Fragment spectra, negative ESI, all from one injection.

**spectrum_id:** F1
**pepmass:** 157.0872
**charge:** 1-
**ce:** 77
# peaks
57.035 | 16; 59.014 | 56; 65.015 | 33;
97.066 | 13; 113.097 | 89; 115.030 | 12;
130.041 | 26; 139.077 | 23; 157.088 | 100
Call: The ion is C8H13O3-. Estimated probability 1.00. tR 98 s.
Fragment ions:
157.088 C8H13O3- (precursor)
139.077 C8H11O2- loss of H2O
113.097 C7H13O- loss of CO2
97.066 C6H9O- loss of C2H4O2
59.014 C2H3O2- loss of C6H10O
57.035 C3H5O-

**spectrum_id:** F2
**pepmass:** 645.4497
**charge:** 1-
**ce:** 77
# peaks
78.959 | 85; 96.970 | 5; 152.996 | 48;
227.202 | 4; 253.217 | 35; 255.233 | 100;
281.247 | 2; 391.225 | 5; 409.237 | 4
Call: Head-group and chain ions give phosphatidic acid: PA 16:0_16:1, C35H67O8P, [M-H]-. tR 93 s.
Fragment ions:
391.225 C19H36O6P-
255.233 C16H31O2-
253.217 C16H29O2-
227.202 C14H27O2-
152.996 C3H6O5P-
96.970 H2O4P-
78.959 O3P-

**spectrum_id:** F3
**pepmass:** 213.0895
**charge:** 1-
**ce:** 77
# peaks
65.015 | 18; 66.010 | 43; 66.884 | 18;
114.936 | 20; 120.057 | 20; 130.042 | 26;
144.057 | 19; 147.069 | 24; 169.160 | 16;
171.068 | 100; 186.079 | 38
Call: Likely formula C10H10N6 ([M-H]-, ion C10H9N6-). Estimated probability 0.91. tR 90 s.
Fragment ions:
186.079 C9H8N5- loss of HCN
171.068 C9H7N4- loss of CH2N2
147.069 C7H7N4- loss of C3H2N2
144.057 C8H6N3- loss of C2H3N3
130.042 C7H4N3- loss of C3H5N3
120.057 C6H6N3- loss of C4H3N3
65.015 C3HN2-

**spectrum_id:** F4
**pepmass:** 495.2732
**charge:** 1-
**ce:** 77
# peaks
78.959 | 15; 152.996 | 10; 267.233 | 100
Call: lysophosphatidylglycerol; LPG 17:1; C23H45O9P; [M-H]-. Double-bond position and branching are not determined. tR 95 s.
Fragment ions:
267.233 C17H31O2-
152.996 C3H6O5P-
78.959 O3P-

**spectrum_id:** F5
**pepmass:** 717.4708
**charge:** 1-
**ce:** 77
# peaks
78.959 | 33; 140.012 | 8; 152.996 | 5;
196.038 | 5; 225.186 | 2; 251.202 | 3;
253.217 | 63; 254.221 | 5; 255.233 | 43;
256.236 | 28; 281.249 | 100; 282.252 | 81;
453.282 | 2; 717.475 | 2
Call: The ion is C38H70O10P-. Likely class: Glycerophospholipids. Estimated probability 1.00. tR 94 s.
Fragment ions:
717.475 C38H70O10P- (precursor)
281.249 C18H33O2-
255.233 C16H31O2-
253.217 C16H29O2-
152.996 C3H6O5P-
78.959 O3P-

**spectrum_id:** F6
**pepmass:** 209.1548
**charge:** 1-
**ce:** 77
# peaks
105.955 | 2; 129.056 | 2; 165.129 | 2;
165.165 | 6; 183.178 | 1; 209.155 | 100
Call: The ion is C13H21O2-. May be an in-source fragment. Estimated probability 0.99. tR 93 s.
Fragment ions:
209.155 C13H21O2- (precursor)
165.165 C12H21- loss of CO2
165.129 C11H17O- loss of C2H4O

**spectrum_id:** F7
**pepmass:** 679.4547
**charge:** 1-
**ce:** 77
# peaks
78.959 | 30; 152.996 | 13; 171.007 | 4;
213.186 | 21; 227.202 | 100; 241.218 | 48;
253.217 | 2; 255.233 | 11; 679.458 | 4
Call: Fragments are those of a phosphatidylglycerol (or its isomer BMP). Mass fits PG 14:0_15:0, C35H69O10P, as [M-H]-. The spectrum gives chain length, not branching or attachment site. tR 93 s.
Fragment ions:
679.458 C35H68O10P- (precursor)
255.233 C16H31O2-
241.218 C15H29O2-
227.202 C14H27O2-
213.186 C13H25O2-
171.007 C3H8O6P-
152.996 C3H6O5P-
78.959 O3P-

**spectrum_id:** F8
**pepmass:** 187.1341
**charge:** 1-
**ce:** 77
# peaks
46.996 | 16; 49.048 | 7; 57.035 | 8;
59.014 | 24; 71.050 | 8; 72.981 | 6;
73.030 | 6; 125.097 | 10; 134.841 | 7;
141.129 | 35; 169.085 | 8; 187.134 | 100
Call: The ion is C10H19O3-. Estimated probability 1.00. tR 96 s.
Fragment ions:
187.134 C10H19O3- (precursor)
141.129 C9H17O- loss of CH2O2
125.097 C8H13O- loss of C2H6O2
73.030 C3H5O2-
71.050 C4H7O-
59.014 C2H3O2-
57.035 C3H5O-

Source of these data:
Organism or sample type: Escherichia coli
Instrument: Thermo Orbitrap Exploris 240
Preparation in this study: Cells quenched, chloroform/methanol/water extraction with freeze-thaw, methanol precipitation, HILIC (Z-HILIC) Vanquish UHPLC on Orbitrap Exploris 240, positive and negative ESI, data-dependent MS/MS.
Material: bacterial cell pellet
Time: 2 h
Dose: 4x MIC
Strain: clinical isolate
This injection: sample source: E coli bacteria medium supernatant
Study: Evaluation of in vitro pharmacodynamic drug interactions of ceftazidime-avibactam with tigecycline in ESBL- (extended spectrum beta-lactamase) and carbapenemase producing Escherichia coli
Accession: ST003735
